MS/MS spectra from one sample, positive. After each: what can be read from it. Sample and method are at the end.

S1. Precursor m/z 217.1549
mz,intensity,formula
55.055,4,C4H7+
56.965,7,
71.049,5,C4H7O+
72.081,100,C4H10N+
84.081,8,C5H10N+
84.960,16,
86.096,6,C5H12N+
128.107,7,C7H14NO+ (loss of C3H7NO2)
144.081,23,
149.012,5,
189.044,5,
191.941,5,
194.943,8,
199.180,8,
Ion C10H21N2O3+, likely [M+H]+ of C10H20N2O3; structure open. Likely class: Carboxylic acids and derivatives. Observed at 112 s.

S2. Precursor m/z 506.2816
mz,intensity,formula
89.060,100,C4H9O2+
133.086,75,C6H13O3+
177.112,18,C8H17O4+
215.139,4,
327.201,57,C14H31O8+
Ion C20H44NO13+, likely [M+NH4]+ of C20H40O13; structure open. Likely class: Organooxygen compounds. Observed at 115 s.
Candidates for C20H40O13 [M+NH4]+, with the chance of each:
- OCCOCCOCCOCCOCCOCCOCCOC1OC(CO)C(O)C(O)C1O (in silico) (0.20)
- not listed (0.80)

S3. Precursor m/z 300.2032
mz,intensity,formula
70.065,18,
72.081,5,
84.081,8,
86.097,27,
89.060,100,C4H9O2+
114.066,5,
116.071,54,
133.086,57,C6H13O3+
157.134,20,
177.112,16,
185.129,5,
248.941,5,
283.175,38,C12H27O7+ (loss of NH3)
Ion formula C12H30NO7+; adduct and structure open. Likely class: Organooxygen compounds. Observed at 115 s.

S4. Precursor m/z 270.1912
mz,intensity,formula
59.050,80,C3H7O+
70.065,14,
72.081,13,
84.081,13,
86.097,19,
89.060,67,C4H9O2+
103.075,100,C5H11O2+
108.081,29,
110.071,15,
133.086,41,C6H13O3+
147.102,29,C7H15O3+
248.023,15,
253.165,52,C11H25O6+ (loss of NH3)
266.033,12,
Ion formula C11H28NO6+; adduct and structure open. Likely class: Organooxygen compounds. Observed at 119 s.

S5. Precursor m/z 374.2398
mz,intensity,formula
70.065,14,
72.081,27,
84.081,17,
86.097,100,
87.044,21,C4H7O2+
89.060,89,C4H9O2+
101.060,11,C5H9O2+
129.102,10,
130.086,10,
133.086,55,C6H13O3+
147.113,11,
177.112,12,C8H17O4+
199.181,27,
357.212,24,C15H33O9+ (loss of NH3)
Ion formula C15H36NO9+; adduct and structure open. Observed at 122 s.

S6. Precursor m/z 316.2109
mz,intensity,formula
62.060,5,C2H8NO+
72.081,5,C4H10N+
81.070,6,C6H9+
84.081,6,C5H10N+
86.097,12,C5H12N+
102.091,100,C5H12NO+
115.039,5,C5H7O3+
116.071,8,C5H10NO2+
123.117,21,C9H15+
128.107,4,C7H14NO+
129.102,10,
173.128,4,
316.212,42,precursor
Ion C16H30NO5+, likely [M+H]+ of C16H29NO5; structure open. Likely class: Fatty Acyls. Observed at 123 s.
Candidates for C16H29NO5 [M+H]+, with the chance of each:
- COC(=O)CCC(=O)OCCN1C(C)(C)CC(O)CC1(C)C (0.10)
- CC1(C)CC(OC(=O)CCCC(=O)O)CC(C)(C)N1CCO (in silico) (0.04)
- COC(=O)CCC(=O)OC1CC(C)(C)N(CCO)C(C)(C)C1 (in silico) (0.04)
- not listed (0.82)

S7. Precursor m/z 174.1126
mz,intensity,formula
56.965,5,
57.070,5,
60.056,6,
70.065,14,
72.081,5,
85.065,4,
86.096,100,C5H12N+ (loss of C3H4O3)
90.055,10,
115.087,8,
128.107,34,C7H14NO+ (loss of CH2O2)
132.102,22,C6H14NO2+ (loss of C2H2O)
146.060,8,
156.138,12,
157.108,8,
Tentative: N-acetyl-l-leucine (C8H15NO3, [M+H]+), CC(=O)NC(CC(C)C)C(=O)O, or a close isomer. Could also be N-Acetyl-D-allo-isoleucine (CCC(C)C(NC(C)=O)C(=O)O). Belongs to Organic acids and derivatives / Carboxylic acids and derivatives. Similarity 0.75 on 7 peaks. Observed at 124 s.

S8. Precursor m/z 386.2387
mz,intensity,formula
87.044,28,C4H7O2+
89.060,65,C4H9O2+
103.039,100,C4H7O3+
110.071,7,
131.070,14,C6H11O3+
133.086,60,C6H13O3+
147.065,16,C6H11O4+
175.096,8,C8H15O4+
177.112,14,C8H17O4+
191.091,9,C8H15O5+
207.123,9,C9H19O5+
235.118,12,
323.170,7,C14H27O8+ (loss of C2H9NO)
341.181,46,C14H29O9+ (loss of C2H7N)
Ion C16H36NO9+, likely [M+NH4]+ of C16H32O9; structure open. Observed at 126 s.
Candidates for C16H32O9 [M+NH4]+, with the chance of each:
- CCOC(=O)COCCOCCOCCOCCOCCOCCO (0.14)
- not listed (0.86)

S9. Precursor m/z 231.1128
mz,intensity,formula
72.081,25,
74.024,5,C2H4NO2+
86.097,19,
130.065,17,C9H8N+ indolylmethyl (quinolinium)
142.123,6,
144.081,8,C10H10N+ (loss of C3H5NO2)
146.060,12,C9H8NO+ (loss of C4H7NO)
154.065,7,C11H8N+ (loss of C2H7NO2)
158.097,100,C11H12N+ (loss of C2H3NO2)
168.081,19,C12H10N+ (loss of CH5NO2)
188.071,30,C11H10NO2+ (loss of C2H5N)
214.086,28,C13H12NO2+ (loss of NH3)
231.113,16,precursor
[M+H]+, C13H14N2O2, CC1NC(C(=O)O)Cc2c1[nH]c1ccccc21, Tetrahydroharman-3-carboxylic acid [level 2] Isomers are not excluded. (Harmala alkaloids). Observed at 128 s.

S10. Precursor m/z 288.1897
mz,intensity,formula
70.065,15,C4H8N+
72.081,49,C4H10N+
86.097,58,C5H12N+
116.071,4,C5H10NO2+
118.086,6,C5H12NO2+
129.102,100,C6H13N2O+
132.102,16,C6H14NO2+
143.118,53,C7H15N2O+
157.097,23,C7H13N2O2+
170.096,5,C12H12N+
171.113,13,C8H15N2O2+
175.119,11,
216.102,9,
271.176,4,
Ion C13H26N3O4+, likely [M+H]+ of C13H25N3O4; structure open. Observed at 130 s.
Candidates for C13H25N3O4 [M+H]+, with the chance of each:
- Gly-Ile-Val, CCC(C)C(NC(=O)CN)C(=O)NC(C(=O)O)C(C)C (0.07)
- Gly-Val-Ile, CCC(C)C(NC(=O)C(NC(=O)CN)C(C)C)C(=O)O (0.06)
- not listed (0.87)

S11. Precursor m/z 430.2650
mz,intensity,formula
70.065,17,
72.081,21,
86.096,44,
87.044,23,C4H7O2+
89.060,71,C4H9O2+
103.039,100,C4H7O3+
120.081,12,
131.070,14,C6H11O3+
133.086,59,C6H13O3+
147.065,15,C6H11O4+
162.091,13,C10H12NO+
163.096,8,C7H15O4+
177.112,17,C8H17O4+
385.207,27,C16H33O10+ (loss of C2H7N)
Ion formula C18H40NO10+; adduct and structure open. Likely class: Carboxylic acids and derivatives. Observed at 136 s.

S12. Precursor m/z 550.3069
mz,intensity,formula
87.044,4,C4H7O2+
89.060,100,C4H9O2+
133.086,66,C6H13O3+
177.112,18,C8H17O4+
371.228,33,C16H35O9+
Ion C22H48NO14+, likely [M+NH4]+ of C22H44O14; structure open. Likely class: Organooxygen compounds. Observed at 138 s.
Candidates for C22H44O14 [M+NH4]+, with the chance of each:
- OCCOCCOCCOCCOCCOCCOCCOCCOC1OC(CO)C(O)C(O)C1O (in silico) (0.20)
- not listed (0.80)

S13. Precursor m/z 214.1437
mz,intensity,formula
57.034,5,C3H5O+
97.065,3,C6H9O+
122.096,11,C8H12N+ (loss of C3H8O3)
124.076,54,C7H10NO+ (loss of C4H10O2)
126.091,6,C7H12NO+ (loss of C4H8O2)
138.091,40,C8H12NO+ (loss of C3H8O2)
140.107,7,C8H14NO+ (loss of C3H6O2)
150.128,24,C10H16N+ (loss of CH2O2 + H2O)
152.107,3,C9H14NO+ (loss of C2H6O2)
178.123,34,C11H16NO+ (loss of 2 H2O)
179.107,18,C11H15O2+ (loss of H2O + NH3)
196.133,16,C11H18NO2+ (loss of H2O)
209.060,5,
214.144,100,precursor
Ion formula C11H20NO3+; adduct and structure open. Observed at 140 s.

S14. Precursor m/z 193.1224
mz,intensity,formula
84.081,8,
91.054,17,C7H7+
98.096,7,
105.070,17,C8H9+ (loss of C4H8O2)
107.049,14,C7H7O+ (loss of C5H10O)
119.085,7,C9H11+ (loss of C3H6O2)
131.085,9,C10H11+ (loss of C2H6O2)
133.065,92,C9H9O+ (loss of C3H8O)
133.101,100,C10H13+ (loss of C2H4O2)
147.080,14,C10H11O+ (loss of C2H6O)
147.117,10,C11H15+ (loss of CH2O2)
175.075,8,
175.112,12,C12H15O+ (loss of H2O)
193.122,16,precursor
Ion C12H17O2+, likely [M+H]+ of C12H16O2; structure open. Observed at 144 s.
Candidates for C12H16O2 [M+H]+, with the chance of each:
- Dimethylbenzylcarbinyl acetate, CC(=O)OC(C)(C)Cc1ccccc1 (0.46)
- C=CC12CCCCC1C(=C)C(=O)OC2 (0.08)
- C=C1CCC(O)C2(C)C=CC(=O)CC12 (0.07)
- not listed (0.39)

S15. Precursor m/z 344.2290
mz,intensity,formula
70.065,16,
72.081,15,
84.081,12,
86.097,30,
89.060,100,C4H9O2+
98.096,7,
116.071,14,
129.102,7,
133.086,62,C6H13O3+
177.112,15,C8H17O4+
205.091,10,
245.161,10,
327.201,24,C14H31O8+ (loss of NH3)
344.230,11,precursor
Ion formula C14H34NO8+; adduct and structure open. Likely class: Organooxygen compounds. Observed at 144 s.

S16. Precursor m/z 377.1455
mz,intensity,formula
57.034,7,C3H5O+
69.034,12,C4H5O+
71.049,4,C4H7O+
81.034,4,C5H5O+
99.044,9,C5H7O2+
172.087,9,C10H10N3+
216.077,6,C11H10N3O2+
243.088,100,
244.091,6,
359.135,5,C17H19N4O5+ (loss of H2O)
377.145,84,precursor
[M+H]+, C17H20N4O6, Cc1cc2nc3c(O)nc(=O)nc-3n(CC(O)C(O)C(O)CO)c2cc1C, Riboflavin [level 2] Regioisomers cannot be ruled out by MS2. (Pteridines and derivatives). Observed at 149 s.

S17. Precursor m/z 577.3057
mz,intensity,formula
87.044,6,C4H7O2+
89.060,100,C4H9O2+
133.086,60,C6H13O3+
177.112,15,C8H17O4+
415.254,6,C18H39O10+
Ion C24H49O15+, likely [M+H]+ of C24H48O15; structure open. Likely class: Organooxygen compounds. Observed at 149 s.
Candidates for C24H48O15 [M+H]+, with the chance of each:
- OCCOCCOCCOCCOCCOCCOCCOCCOCCOC1OC(CO)C(O)C(O)C1O (in silico) (0.22)
- not listed (0.78)

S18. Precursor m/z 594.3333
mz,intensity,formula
87.044,5,C4H7O2+
89.060,100,C4H9O2+
133.086,64,C6H13O3+
177.112,17,C8H17O4+
415.254,20,C18H39O10+
Ion C24H52NO15+, likely [M+NH4]+ of C24H48O15; structure open. Likely class: Organooxygen compounds. Observed at 150 s.
Candidates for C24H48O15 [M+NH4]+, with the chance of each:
- OCCOCCOCCOCCOCCOCCOCCOCCOCCOC1OC(CO)C(O)C(O)C1O (in silico) (0.21)
- not listed (0.79)

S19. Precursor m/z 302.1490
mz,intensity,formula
70.065,23,
86.097,5,
114.055,23,
116.071,22,
130.065,12,
132.081,22,C9H10N+
144.081,16,C10H10N+
159.092,100,C10H11N2+
170.060,27,C11H8NO+
171.076,7,
172.076,6,
257.128,5,C15H17N2O2+ (loss of CH3NO)
285.123,46,C16H17N2O3+ (loss of NH3)
302.150,6,precursor
Tentative: trp-pro (C16H19N3O3, [M+H]+), NC(Cc1c[nH]c2ccccc12)C(=O)N1CCCC1C(=O)O, or a close isomer. Class: Organic acids and derivatives / Carboxylic acids and derivatives. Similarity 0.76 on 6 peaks. Observed at 150 s.

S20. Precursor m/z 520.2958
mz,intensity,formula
70.065,8,
86.097,6,
87.044,7,C4H7O2+
89.060,100,C4H9O2+
133.086,63,C6H13O3+
136.076,4,
177.112,21,C8H17O4+
371.228,39,C16H35O9+
Ion C21H46NO13+, likely [M+NH4]+ of C21H42O13; structure open. Observed at 151 s.
Candidates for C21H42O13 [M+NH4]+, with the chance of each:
- OCCOCCOCCOCCOCCOCCOCCOCCOC1OCC(O)C(O)C1O (in silico) (0.10)
- OCCOCCOCCOCCOCCOCCOCCOCCOC1OC(CO)C(O)C1O (in silico) (0.05)
- not listed (0.85)

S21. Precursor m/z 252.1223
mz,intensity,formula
71.049,7,C4H7O+
86.097,6,
119.049,6,C8H7O+
123.044,8,C7H7O2+
136.076,100,C8H10NO+
165.055,46,C9H9O3+ (loss of C4H9NO)
182.081,53,C9H12NO3+ (loss of C4H6O)
205.017,6,
206.118,7,C12H16NO2+ (loss of CH2O2)
223.028,29,
224.031,14,
237.087,7,
241.038,15,
242.042,8,
Tentative: Tyr-C4:0 (C13H17NO4, [M+H]+), O=C(CCC)NC(Cc1ccc(O)cc1)C(=O)O, or a close isomer. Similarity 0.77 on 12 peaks. Observed at 152 s.

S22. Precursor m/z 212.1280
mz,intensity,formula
124.076,100,C7H10NO+ (loss of C4H8O2)
126.091,6,C7H12NO+ (loss of C4H6O2)
138.091,18,C8H12NO+ (loss of C3H6O2)
166.123,6,C10H16NO+ (loss of CH2O2)
176.107,4,C11H14NO+ (loss of 2 H2O)
194.117,7,C11H16NO2+ (loss of H2O)
212.128,17,precursor
Ion formula C11H18NO3+; adduct and structure open. Observed at 152 s.

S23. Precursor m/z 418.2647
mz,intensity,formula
59.050,9,C3H7O+
86.097,6,
87.044,84,C4H7O2+
89.060,100,C4H9O2+
103.075,11,C5H11O2+
131.070,32,C6H11O3+
133.086,62,C6H13O3+
163.096,6,C7H15O4+
175.097,18,C8H15O4+
177.112,17,C8H17O4+
207.123,7,C9H19O5+
239.149,7,C10H23O6+
283.175,12,C12H27O7+
327.201,7,C14H31O8+ (loss of C3H9NO2)
Ion C17H40NO10+, likely [M+NH4]+ of C17H36O10; structure open. Observed at 153 s.

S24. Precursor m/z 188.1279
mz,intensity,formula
71.049,16,C4H7O+
72.081,100,C4H10N+
118.086,48,C5H12NO2+ (loss of C4H6O)
142.123,8,C8H16NO+ (loss of CH2O2)
Ion C9H18NO3+, likely [M+H]+ of C9H17NO3; structure open. Likely class: Carboxylic acids and derivatives. Observed at 155 s.
Candidates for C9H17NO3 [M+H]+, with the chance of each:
- 2-(butanoylamino)pentanoic acid, CCCC(=O)NC(CCC)C(=O)O (0.06)
- 3-methyl-2-(2-methylpropanoylamino)butanoic acid, CC(C)C(=O)NC(C(=O)O)C(C)C (0.06)
- Val-C4:0, CCCC(=O)NC(C(=O)O)C(C)C (in silico) (0.04)
- not listed (0.84)

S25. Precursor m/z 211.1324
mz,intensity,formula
69.070,11,C5H9+ (piece *CC=CCC)
91.054,11,C7H7+
93.070,12,C7H9+
105.070,13,C8H9+
109.065,9,C7H9O+
124.076,24,
133.101,100,C10H13+ (loss of C2H6O3)
138.091,8,
147.117,23,C11H15+ (loss of CH2O2 + H2O)
151.112,66,C10H15O+ (piece *C1CCC(=O)C1CC=CCC)
155.070,18,C8H11O3+ (piece *CC1C(=O)CCC1CC(=O)O)
175.112,12,C12H15O+ (loss of 2 H2O)
193.122,26,C12H17O2+ (loss of H2O)
211.132,16,precursor
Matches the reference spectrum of Jasmonic acid. Formula C12H18O3, ion [M+H]+, structure C(=O)(O)CC1CCC(=O)C1CC=CCC. Regioisomers cannot be ruled out by MS2. Class: Lipids and lipid-like molecules > Fatty Acyls. Observed at 158 s.

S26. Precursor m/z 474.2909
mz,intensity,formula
86.097,7,
87.044,29,C4H7O2+
89.060,75,C4H9O2+
103.039,100,C4H7O3+
131.070,13,C6H11O3+
133.086,61,C6H13O3+
147.065,12,C6H11O4+
175.097,8,C8H15O4+
177.112,17,C8H17O4+
191.091,6,C8H15O5+
207.123,5,C9H19O5+
235.118,8,C10H19O6+
429.233,15,C18H37O11+ (loss of C2H7N)
474.290,7,precursor
Ion C20H44NO11+, likely [M+NH4]+ of C20H40O11; structure open. Observed at 159 s.
Candidates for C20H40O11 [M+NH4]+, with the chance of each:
- CCOC(=O)COCCOCCOCCOCCOCCOCCOCCOCCO (in silico) (0.19)
- not listed (0.81)

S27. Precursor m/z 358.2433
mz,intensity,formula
59.050,82,C3H7O+
86.097,74,
87.044,16,C4H7O2+
89.060,87,C4H9O2+
103.075,100,C5H11O2+
133.086,53,C6H13O3+
144.102,34,
147.102,43,C7H15O3+
155.118,17,
177.112,15,C8H17O4+
183.113,17,
200.139,81,
228.135,16,
341.217,30,C15H33O8+ (loss of NH3)
Ion formula C15H36NO8+; adduct and structure open. Likely class: Organooxygen compounds. Observed at 160 s.

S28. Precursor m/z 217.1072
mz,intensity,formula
55.055,7,C4H7+
83.049,16,C5H7O+
89.060,15,C4H9O2+
101.060,16,C5H9O2+
111.044,73,C6H7O2+
127.075,5,C7H11O2+ (loss of C3H6O3)
129.055,15,C6H9O3+ (loss of C4H8O2)
155.070,100,C8H11O3+ (loss of C2H6O2)
173.081,94,C8H13O4+ (loss of C2H4O)
199.097,11,C10H15O4+ (loss of H2O)
217.107,71,precursor
Ion formula C10H17O5+; adduct and structure open. Observed at 161 s.

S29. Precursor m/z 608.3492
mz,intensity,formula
87.044,8,C4H7O2+
89.060,100,C4H9O2+
133.086,66,C6H13O3+
177.112,18,C8H17O4+
459.280,16,C20H43O11+
Ion C25H54NO15+, likely [M+NH4]+ of C25H50O15; structure open. Likely class: Organooxygen compounds. Observed at 163 s.
Candidates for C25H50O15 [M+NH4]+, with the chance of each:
- OCCOCCOCCOCCOCCOCCOCCOCCOCCOCCOC1OCC(O)C(O)C1O (in silico) (0.13)
- OCCOCCOCCOCCOCCOCCOCCOCCOCCOCCOC1OC(CO)C(O)C1O (in silico) (0.06)
- O=C(O)OCCOCCOCCOCCOCCOCCOCCOCCOCCOCCOCCOCCO (0.04)
- not listed (0.77)

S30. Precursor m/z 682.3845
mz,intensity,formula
87.044,9,C4H7O2+
89.060,100,C4H9O2+
133.086,67,C6H13O3+
177.112,19,C8H17O4+
249.117,18,
503.306,8,C22H47O12+
Ion C28H60NO17+, likely [M+NH4]+ of C28H56O17; structure open. Likely class: Organooxygen compounds. Observed at 165 s.
Candidates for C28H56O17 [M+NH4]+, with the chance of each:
- OCCOCCOCCOCCOCCOCCOCCOCCOCCOCCOCCOC1OC(CO)C(O)C(O)C1O (in silico) (0.16)
- not listed (0.84)

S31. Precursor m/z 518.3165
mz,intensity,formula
86.097,4,
87.044,28,C4H7O2+
89.060,80,C4H9O2+
103.039,100,C4H7O3+
131.070,11,C6H11O3+
133.086,60,C6H13O3+
147.065,13,C6H11O4+
175.097,7,C8H15O4+
177.112,19,C8H17O4+
191.091,5,C8H15O5+
235.118,6,C10H19O6+
473.259,10,C20H41O12+ (loss of C2H7N)
518.315,6,precursor
Ion C22H48NO12+, likely [M+NH4]+ of C22H44O12; structure open. Likely class: Carboxylic acids and derivatives. Observed at 167 s.
Candidates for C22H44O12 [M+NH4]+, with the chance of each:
- CCOC(=O)COCCOCCOCCOCCOCCOCCOCCOCCOCCO (in silico) (0.20)
- COC(=O)CCOCCOCCOCCOCCOCCOCCOCCOCCOCCO (0.03)
- not listed (0.77)

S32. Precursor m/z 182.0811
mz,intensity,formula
113.964,5,
118.065,80,C8H8N+ (loss of CH2O2 + H2O)
136.076,43,C8H10NO+ (loss of CH2O2)
146.060,14,C9H8NO+ (loss of 2 H2O)
164.071,100,C9H10NO2+ (loss of H2O)
165.074,7,
182.081,7,precursor
Ion formula C9H12NO3+; adduct and structure open. Observed at 167 s.

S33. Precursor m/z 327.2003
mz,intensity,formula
70.065,7,
72.081,8,
86.097,8,
89.060,100,C4H9O2+ (piece *CCOCCO)
91.054,7,C7H7+
133.086,48,C6H13O3+ (piece *CCOCCOCCO)
164.071,10,
165.074,10,
177.112,10,C8H17O4+ (piece *CCOCCOCCOCCO)
268.990,11,
270.970,14,
287.001,21,
288.980,20,
305.011,7,
C14H30O8, seen as [M+H]+; assigned to heptaethylene glycol, OCCOCCOCCOCCOCCOCCOCCO. Likely class: Organooxygen compounds. Observed at 169 s.
Candidates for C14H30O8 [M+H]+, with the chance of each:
- heptaethylene glycol, OCCOCCOCCOCCOCCOCCOCCO (1.00)
- not listed (0.00)

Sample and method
Source: Homo sapiens
Instrument: Q Exactive
Study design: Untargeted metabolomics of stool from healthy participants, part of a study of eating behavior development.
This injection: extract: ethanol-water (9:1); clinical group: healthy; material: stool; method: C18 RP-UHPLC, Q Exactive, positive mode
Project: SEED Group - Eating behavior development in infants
